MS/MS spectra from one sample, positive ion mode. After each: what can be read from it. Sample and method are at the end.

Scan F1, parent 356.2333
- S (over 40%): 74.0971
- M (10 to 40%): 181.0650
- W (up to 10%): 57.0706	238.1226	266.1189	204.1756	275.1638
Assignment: Formula C21H29N3O2 ([M+H]+), rings plus double bonds: 9. No structure assigned. tR 5.7 min.
Annotated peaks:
57.0706 = C4H9+
74.0971 = C4H12N+
181.0650 = C13H9O+
238.1226 = C16H16NO+

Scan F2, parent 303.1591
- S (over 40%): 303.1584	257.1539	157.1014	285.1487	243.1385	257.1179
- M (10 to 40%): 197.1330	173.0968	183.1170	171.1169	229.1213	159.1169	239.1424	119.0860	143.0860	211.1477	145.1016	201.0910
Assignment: Composition C18H23O4+; not identified further. tR 5.8 min.
Annotated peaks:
119.0860 = C9H11+
143.0860 = C11H11+
145.1016 = C11H13+
157.1014 = C12H13+
159.1169 = C12H15+
171.1169 = C13H15+
173.0968 = C12H13O+
183.1170 = C14H15+
197.1330 = C15H17+
201.0910 = C13H13O2+
243.1385 = C16H19O2+ (C2H4O2 lost)
257.1179 = C16H17O3+ (C2H6O lost)
257.1539 = C17H21O2+ (CH2O2 lost)
285.1487 = C18H21O3+ (H2O lost)
303.1584 = C18H23O4+ (precursor)

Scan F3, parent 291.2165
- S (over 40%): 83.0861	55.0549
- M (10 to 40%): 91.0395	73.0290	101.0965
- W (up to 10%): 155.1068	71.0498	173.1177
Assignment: C15H31O5+; most likely C15H30O5 as [M+H]+. No structure assigned. tR 5.9 min.
Annotated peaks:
55.0549 = C4H7+
73.0290 = C3H5O2+
83.0861 = C6H11+
91.0395 = C3H7O3+
101.0965 = C6H13O+

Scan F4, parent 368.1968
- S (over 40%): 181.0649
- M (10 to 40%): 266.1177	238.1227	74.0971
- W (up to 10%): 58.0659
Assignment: Ion formula probably C21H26N3O3+. tR 6.1 min.
Annotated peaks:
58.0659 = C3H8N+
74.0971 = C4H12N+
181.0649 = C13H9O+
238.1227 = C16H16NO+
266.1177 = C17H16NO2+

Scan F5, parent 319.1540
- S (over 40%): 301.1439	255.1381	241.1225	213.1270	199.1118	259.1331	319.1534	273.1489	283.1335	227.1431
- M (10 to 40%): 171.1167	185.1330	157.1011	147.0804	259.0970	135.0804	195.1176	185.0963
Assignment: Composition C18H23O5+; not identified further. tR 6.3 min.
Annotated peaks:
135.0804 = C9H11O+
147.0804 = C10H11O+
157.1011 = C12H13+
171.1167 = C13H15+
185.0963 = C13H13O+
185.1330 = C14H17+
195.1176 = C15H15+
199.1118 = C14H15O+
227.1431 = C16H19O+ (C2H4O4 lost)
241.1225 = C16H17O2+ (C2H6O3 lost)
255.1381 = C17H19O2+ (CH2O2 + H2O lost)
259.0970 = C15H15O4+ (C3H8O lost)
259.1331 = C16H19O3+ (C2H4O2 lost)
273.1489 = C17H21O3+ (CH2O2 lost)
283.1335 = C18H19O3+ (2 H2O lost)
301.1439 = C18H21O4+ (H2O lost)
319.1534 = C18H23O5+ (precursor)

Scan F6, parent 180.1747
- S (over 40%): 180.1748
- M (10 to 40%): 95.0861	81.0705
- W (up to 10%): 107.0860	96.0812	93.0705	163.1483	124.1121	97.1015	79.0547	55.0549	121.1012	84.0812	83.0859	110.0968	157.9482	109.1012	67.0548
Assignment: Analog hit: 12-Hydroxy lauric acid | O=C(O)CCCCCCCCCCCO | [M+H-2H2O]+ | delta -0.9840 | +HN -O. That gives C12H22N+. Likely change: O replaced by NH (such as acid to amide). The formula is firmer than the structure. tR 6.8 min.
Annotated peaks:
55.0549 = C4H7+
67.0548 = C5H7+
79.0547 = C6H7+
81.0705 = C6H9+ (C6H13N lost)
83.0859 = C6H11+ (C6H11N lost)
84.0812 = C5H10N+ (C7H12 lost)
93.0705 = C7H9+ (C5H13N lost)
95.0861 = C7H11+ (C5H11N lost)
96.0812 = C6H10N+ (C6H12 lost)
97.1015 = C7H13+ (C5H9N lost)
107.0860 = C8H11+ (C4H11N lost)
109.1012 = C8H13+ (C4H9N lost)
110.0968 = C7H12N+ (C5H10 lost)
121.1012 = C9H13+ (C3H9N lost)
124.1121 = C8H14N+ (C4H8 lost)
163.1483 = C12H19+ (NH3 lost)
180.1748 = C12H22N+ (precursor)

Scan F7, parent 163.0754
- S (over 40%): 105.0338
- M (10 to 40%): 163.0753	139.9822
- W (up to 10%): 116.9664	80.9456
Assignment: Composition C10H11O2+; not identified further. May be an in-source fragment. tR 6.8 min.
Annotated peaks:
105.0338 = C7H5O+ (C3H6O lost)
163.0753 = C10H11O2+ (precursor)

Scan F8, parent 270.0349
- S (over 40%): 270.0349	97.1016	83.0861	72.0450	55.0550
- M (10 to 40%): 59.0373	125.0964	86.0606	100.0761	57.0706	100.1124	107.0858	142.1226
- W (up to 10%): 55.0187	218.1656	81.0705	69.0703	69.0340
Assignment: Best formula C12H12ClNO2S as [M+H]+; not identified further. tR 7.0 min.
Annotated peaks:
55.0187 = C3H3O+
55.0550 = C4H7+
57.0706 = C4H9+
69.0340 = C4H5O+
69.0703 = C5H9+
72.0450 = C3H6NO+
81.0705 = C6H9+
83.0861 = C6H11+
86.0606 = C4H8NO+
100.0761 = C5H10NO+
107.0858 = C8H11+
270.0349 = C12H13ClNO2S+ (precursor)

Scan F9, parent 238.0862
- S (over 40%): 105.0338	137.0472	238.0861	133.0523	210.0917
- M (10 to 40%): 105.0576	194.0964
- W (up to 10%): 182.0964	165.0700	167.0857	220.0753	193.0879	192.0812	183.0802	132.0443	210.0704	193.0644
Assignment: Composition C15H12NO2+; not identified further. tR 7.0 min.
Annotated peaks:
105.0338 = C7H5O+
105.0576 = C7H7N+•
133.0523 = C8H7NO+•
137.0472 = C7H7NO2+•
165.0700 = C13H9+ (C2H3NO2 lost)
182.0964 = C13H12N+ (C2O2 lost)
194.0964 = C14H12N+ (CO2 lost)
210.0917 = C14H12NO+ (CO lost)
238.0861 = C15H12NO2+ (precursor)

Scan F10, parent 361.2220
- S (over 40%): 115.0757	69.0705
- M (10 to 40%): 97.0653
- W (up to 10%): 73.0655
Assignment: C18H33O7+; most likely C18H32O7 as [M+H]+. No structure assigned. tR 7.1 min.
Possible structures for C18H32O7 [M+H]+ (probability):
6-[6-(6-hydroxyhexanoyloxy)hexanoyloxy]hexanoic acid, O=C(O)CCCCCOC(=O)CCCCCOC(=O)CCCCCO: 0.16
CCCC(O)CC(=O)OC(CCC)CC(=O)OC(CCC)CC(=O)O (in silico): 0.05
not listed: 0.79
Annotated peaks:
69.0705 = C5H9+
73.0655 = C4H9O+
97.0653 = C6H9O+
115.0757 = C6H11O2+

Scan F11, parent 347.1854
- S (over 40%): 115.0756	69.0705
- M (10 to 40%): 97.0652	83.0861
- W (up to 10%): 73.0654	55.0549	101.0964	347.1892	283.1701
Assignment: Composition C20H27O5+; not identified further. tR 7.2 min.
Annotated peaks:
55.0549 = C4H7+
69.0705 = C5H9+
73.0654 = C4H9O+
83.0861 = C6H11+
97.0652 = C6H9O+
115.0756 = C6H11O2+
347.1892 = C20H27O5+ (precursor)

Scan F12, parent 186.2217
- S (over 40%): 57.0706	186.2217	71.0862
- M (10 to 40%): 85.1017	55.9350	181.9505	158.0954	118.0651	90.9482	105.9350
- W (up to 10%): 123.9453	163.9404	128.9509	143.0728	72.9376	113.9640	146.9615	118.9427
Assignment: Composition C12H28N+; not identified further. tR 7.2 min.
Annotated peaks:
57.0706 = C4H9+
71.0862 = C5H11+
85.1017 = C6H13+
186.2217 = C12H28N+ (precursor)

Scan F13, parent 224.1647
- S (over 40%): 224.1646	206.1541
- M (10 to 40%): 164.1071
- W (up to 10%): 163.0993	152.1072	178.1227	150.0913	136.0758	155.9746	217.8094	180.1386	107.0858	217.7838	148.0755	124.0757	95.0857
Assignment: C13H22NO2+; most likely C13H21NO2 as [M+H]+. No structure assigned. tR 7.3 min.
Annotated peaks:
150.0913 = C9H12NO+ (C4H10O lost)
152.1072 = C9H14NO+ (C4H8O lost)
164.1071 = C10H14NO+ (C3H8O lost)
178.1227 = C11H16NO+ (C2H6O lost)
206.1541 = C13H20NO+ (H2O lost)
224.1646 = C13H22NO2+ (precursor)

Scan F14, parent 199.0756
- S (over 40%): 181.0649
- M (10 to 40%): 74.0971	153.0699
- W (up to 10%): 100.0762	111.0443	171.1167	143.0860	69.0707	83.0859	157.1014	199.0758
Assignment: C13H11O2+; most likely C13H10O2 as [M+H]+. No structure assigned. tR 7.3 min.
Possible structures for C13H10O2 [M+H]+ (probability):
Xanthydrol, OC1c2ccccc2Oc2ccccc21: 0.05
4-phenylbenzoic-acid, O=C(O)c1ccc(-c2ccccc2)cc1: 0.04
2-phenylbenzoic acid, O=C(O)c1ccccc1-c1ccccc1: 0.03
not listed: 0.88
Annotated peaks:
153.0699 = C12H9+ (CH2O2 lost)
181.0649 = C13H9O+ (H2O lost)
199.0758 = C13H11O2+ (precursor)

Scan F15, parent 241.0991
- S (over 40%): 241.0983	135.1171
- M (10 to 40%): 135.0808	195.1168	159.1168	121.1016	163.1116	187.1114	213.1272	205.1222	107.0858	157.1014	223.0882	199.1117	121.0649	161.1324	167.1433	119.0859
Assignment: Composition C13H18ClO2+; not identified further. tR 7.4 min.
Annotated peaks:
107.0858 = C8H11+
119.0859 = C9H11+
121.0649 = C8H9O+
121.1016 = C9H13+
135.0808 = C9H11O+
135.1171 = C10H15+
157.1014 = C12H13+ (CH5ClO2 lost)
159.1168 = C12H15+ (CH3ClO2 lost)
161.1324 = C12H17+ (CHClO2 lost)
163.1116 = C11H15O+ (C2H3ClO lost)
187.1114 = C13H15O+ (H3ClO lost)
205.1222 = C13H17O2+ (HCl lost)
223.0882 = C13H16ClO+ (H2O lost)
241.0983 = C13H18ClO2+ (precursor)

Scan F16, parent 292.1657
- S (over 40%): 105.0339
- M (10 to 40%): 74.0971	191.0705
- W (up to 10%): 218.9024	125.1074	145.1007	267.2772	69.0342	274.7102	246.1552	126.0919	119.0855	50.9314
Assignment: Ion formula probably C15H22N3O3+. tR 7.5 min.
Annotated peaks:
74.0971 = C4H12N+
105.0339 = C7H5O+
125.1074 = C7H13N2+
191.0705 = C11H11O3+

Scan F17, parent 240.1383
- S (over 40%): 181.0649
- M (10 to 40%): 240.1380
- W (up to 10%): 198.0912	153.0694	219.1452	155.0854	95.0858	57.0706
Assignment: Composition C16H18NO+; not identified further. tR 7.8 min.
Annotated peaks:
153.0694 = C12H9+ (C4H9NO lost)
181.0649 = C13H9O+ (C3H9N lost)
198.0912 = C13H12NO+ (C3H6 lost)
240.1380 = C16H18NO+ (precursor)

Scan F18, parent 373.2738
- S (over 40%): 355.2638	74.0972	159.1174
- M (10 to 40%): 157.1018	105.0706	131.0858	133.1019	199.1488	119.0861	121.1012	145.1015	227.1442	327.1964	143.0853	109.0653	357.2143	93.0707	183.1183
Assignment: Composition C24H37O3+; not identified further. tR 8.2 min.
Possible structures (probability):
7alpha-hydroxy-3-oxo-5beta-cholan-24-oate, CC(CCC(=O)O)C1CCC2C3C(O)CC4CC(=O)CCC4(C)C3CCC12C as [M+H-H2O]+: 0.12
12-Ketolithocholic acid, CC(CCC(=O)O)C1CCC2C3CCC4CC(O)CCC4(C)C3CC(=O)C12C as [M+H-H2O]+: 0.06
COC(=O)CC(C)C1CCC2C3C(O)CC4CC(=O)CCC4(C)C3CCC12C as [M+H-H2O]+: 0.06
7-Ketoisodeoxycholic acid, CC(CCC(=O)O)C1CCC2C3C(=O)CC4CCCCC4(C)C3CC(O)C12C as [M+H-H2O]+: 0.04
CC(CCC=O)C1CCC2C3C(=O)CC4CC(=O)CCC4(C)C3CCC12C as [M+H]+: 0.04
not listed: 0.68
Annotated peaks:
93.0707 = C7H9+
105.0706 = C8H9+
109.0653 = C7H9O+
119.0861 = C9H11+
121.1012 = C9H13+
131.0858 = C10H11+
133.1019 = C10H13+
143.0853 = C11H11+
145.1015 = C11H13+
157.1018 = C12H13+
159.1174 = C12H15+
183.1183 = C14H15+
199.1488 = C15H19+
227.1442 = C16H19O+
355.2638 = C24H35O2+ (H2O lost)

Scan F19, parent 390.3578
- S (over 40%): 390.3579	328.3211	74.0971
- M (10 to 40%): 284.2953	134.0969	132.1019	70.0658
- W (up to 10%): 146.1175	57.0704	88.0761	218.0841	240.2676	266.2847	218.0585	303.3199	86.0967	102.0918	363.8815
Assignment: Composition C22H48NO4+; not identified further. tR 8.2 min.
Annotated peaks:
57.0704 = C4H9+
70.0658 = C4H8N+
74.0971 = C4H12N+
88.0761 = C4H10NO+
132.1019 = C6H14NO2+
134.0969 = C9H12N+
146.1175 = C7H16NO2+
284.2953 = C18H38NO+
328.3211 = C20H42NO2+ (C2H6O2 lost)
390.3579 = C22H48NO4+ (precursor)

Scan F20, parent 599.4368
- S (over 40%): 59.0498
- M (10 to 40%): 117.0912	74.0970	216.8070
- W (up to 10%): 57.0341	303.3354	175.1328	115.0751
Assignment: [M+H]+, C30H62O11, CC(O)COC(C)COC(C)COC(C)COC(C)COC(C)COC(C)COC(C)COC(C)COC(C)CO, PPG (10) [level 2]. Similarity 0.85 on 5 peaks. tR 8.2 min.
Annotated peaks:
57.0341 = C3H5O+
59.0498 = C3H7O+
115.0751 = C6H11O2+
117.0912 = C6H13O2+
175.1328 = C9H19O3+

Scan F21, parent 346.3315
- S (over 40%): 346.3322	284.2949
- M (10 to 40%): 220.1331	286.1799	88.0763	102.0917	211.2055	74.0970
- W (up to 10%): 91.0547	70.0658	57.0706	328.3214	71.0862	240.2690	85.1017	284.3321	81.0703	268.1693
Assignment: Composition C20H44NO3+; not identified further. tR 8.3 min.
Annotated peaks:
57.0706 = C4H9+
71.0862 = C5H11+
85.1017 = C6H13+
91.0547 = C7H7+
240.2690 = C16H34N+
284.2949 = C18H38NO+ (C2H6O2 lost)
328.3214 = C20H42NO2+ (H2O lost)
346.3322 = C20H44NO3+ (precursor)

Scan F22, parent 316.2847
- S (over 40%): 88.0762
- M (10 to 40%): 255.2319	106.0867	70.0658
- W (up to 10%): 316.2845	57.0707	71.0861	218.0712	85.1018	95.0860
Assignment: C18H38NO3+; most likely C18H37NO3 as [M+H]+. No structure assigned. Likely class: Fatty Acyls. tR 8.5 min.
Possible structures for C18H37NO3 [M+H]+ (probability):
N,N-bis(2-hydroxyethyl)tetradecanamide, CCCCCCCCCCCCCC(=O)N(CCO)CCO: 0.59
not listed: 0.41
Annotated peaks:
57.0707 = C4H9+
70.0658 = C4H8N+
71.0861 = C5H11+
88.0762 = C4H10NO+
106.0867 = C4H12NO2+
255.2319 = C16H31O2+ (C2H7NO lost)
316.2845 = C18H38NO3+ (precursor)

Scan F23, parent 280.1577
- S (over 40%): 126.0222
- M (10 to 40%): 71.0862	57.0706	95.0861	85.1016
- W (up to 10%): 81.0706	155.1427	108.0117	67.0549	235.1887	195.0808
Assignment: C12H26NO4S+; most likely C12H25NO4S as [M+H]+. No structure assigned. Likely class: Fatty Acyls. tR 8.7 min.
Annotated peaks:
57.0706 = C4H9+
71.0862 = C5H11+
81.0706 = C6H9+
85.1016 = C6H13+
95.0861 = C7H11+
108.0117 = C2H6NO2S+
126.0222 = C2H8NO3S+
155.1427 = C10H19O+

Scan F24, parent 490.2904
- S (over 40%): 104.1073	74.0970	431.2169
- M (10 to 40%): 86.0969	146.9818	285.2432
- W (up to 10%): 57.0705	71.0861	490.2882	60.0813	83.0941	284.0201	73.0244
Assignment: [M+Na]+ of LPC 14:0, C22H46NO7P. tR 9.2 min.
Annotated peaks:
57.0705 = C4H9+
71.0861 = C5H11+
74.0970 = C4H12N+
86.0969 = C5H12N+
104.1073 = C5H14NO+
146.9818 = C2H5NaO4P+
285.2432 = C17H33O3+
490.2882 = C22H46NNaO7P+ (precursor)

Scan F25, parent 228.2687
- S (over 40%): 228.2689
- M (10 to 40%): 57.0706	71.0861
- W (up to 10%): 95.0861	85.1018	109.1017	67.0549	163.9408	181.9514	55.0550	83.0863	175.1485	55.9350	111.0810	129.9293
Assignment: Composition C15H34N+; not identified further. Likely class: Organonitrogen compounds. tR 9.3 min.
Annotated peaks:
55.0550 = C4H7+
57.0706 = C4H9+
71.0861 = C5H11+
83.0863 = C6H11+
85.1018 = C6H13+
228.2689 = C15H34N+ (precursor)

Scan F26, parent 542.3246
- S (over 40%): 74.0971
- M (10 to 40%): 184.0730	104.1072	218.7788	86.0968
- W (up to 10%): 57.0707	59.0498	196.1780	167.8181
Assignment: Composition C28H49NO7P+; not identified further. Likely class: Glycerophospholipids. tR 9.4 min.
Annotated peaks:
57.0707 = C4H9+
59.0498 = C3H7O+
74.0971 = C4H12N+
86.0968 = C5H12N+
104.1072 = C5H14NO+
184.0730 = C5H15NO4P+

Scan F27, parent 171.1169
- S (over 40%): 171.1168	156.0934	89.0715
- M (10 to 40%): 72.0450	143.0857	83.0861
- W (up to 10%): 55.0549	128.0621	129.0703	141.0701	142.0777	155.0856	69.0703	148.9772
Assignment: Composition C13H15+; not identified further. tR 9.4 min.
Annotated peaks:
55.0549 = C4H7+
83.0861 = C6H11+ (C7H4 lost)
129.0703 = C10H9+ (C3H6 lost)
141.0701 = C11H9+ (C2H6 lost)
143.0857 = C11H11+ (C2H4 lost)
155.0856 = C12H11+ (CH4 lost)
156.0934 = C12H12+•
171.1168 = C13H15+ (precursor)

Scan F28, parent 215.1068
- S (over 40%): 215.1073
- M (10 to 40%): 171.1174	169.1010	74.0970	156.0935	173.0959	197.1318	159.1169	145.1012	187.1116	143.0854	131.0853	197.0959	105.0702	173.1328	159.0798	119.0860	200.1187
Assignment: Composition C14H15O2+; not identified further. tR 9.5 min.
Annotated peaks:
105.0702 = C8H9+
119.0860 = C9H11+ (C5H4O2 lost)
131.0853 = C10H11+ (C4H4O2 lost)
143.0854 = C11H11+ (C3H4O2 lost)
145.1012 = C11H13+ (C3H2O2 lost)
156.0935 = C12H12+•
159.1169 = C12H15+ (C2O2 lost)
169.1010 = C13H13+ (CH2O2 lost)
171.1174 = C13H15+ (CO2 lost)
173.0959 = C12H13O+ (C2H2O lost)
187.1116 = C13H15O+ (CO lost)
197.0959 = C14H13O+ (H2O lost)
215.1073 = C14H15O2+ (precursor)

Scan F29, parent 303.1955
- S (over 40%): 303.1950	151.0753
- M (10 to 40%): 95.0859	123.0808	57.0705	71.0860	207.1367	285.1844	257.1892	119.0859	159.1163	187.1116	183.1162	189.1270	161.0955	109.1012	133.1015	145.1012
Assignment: Composition C19H27O3+; not identified further. tR 9.5 min.
Annotated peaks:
57.0705 = C4H9+
71.0860 = C5H11+
95.0859 = C7H11+
109.1012 = C8H13+
119.0859 = C9H11+
123.0808 = C8H11O+
133.1015 = C10H13+
145.1012 = C11H13+
151.0753 = C9H11O2+
187.1116 = C13H15O+
189.1270 = C13H17O+
303.1950 = C19H27O3+ (precursor)

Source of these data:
Source given for the study: environmental samples
Acquired on: Q Exactive HF
Study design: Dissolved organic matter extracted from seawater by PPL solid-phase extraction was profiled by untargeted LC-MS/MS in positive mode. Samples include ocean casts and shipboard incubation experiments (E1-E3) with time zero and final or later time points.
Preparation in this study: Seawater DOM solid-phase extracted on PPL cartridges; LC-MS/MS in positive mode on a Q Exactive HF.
This injection: setting: ocean cast 12; material: seawater dissolved organic matter; method: LC-MS/MS positive mode, Q Exactive HF; extract: PPL solid-phase extraction
Project: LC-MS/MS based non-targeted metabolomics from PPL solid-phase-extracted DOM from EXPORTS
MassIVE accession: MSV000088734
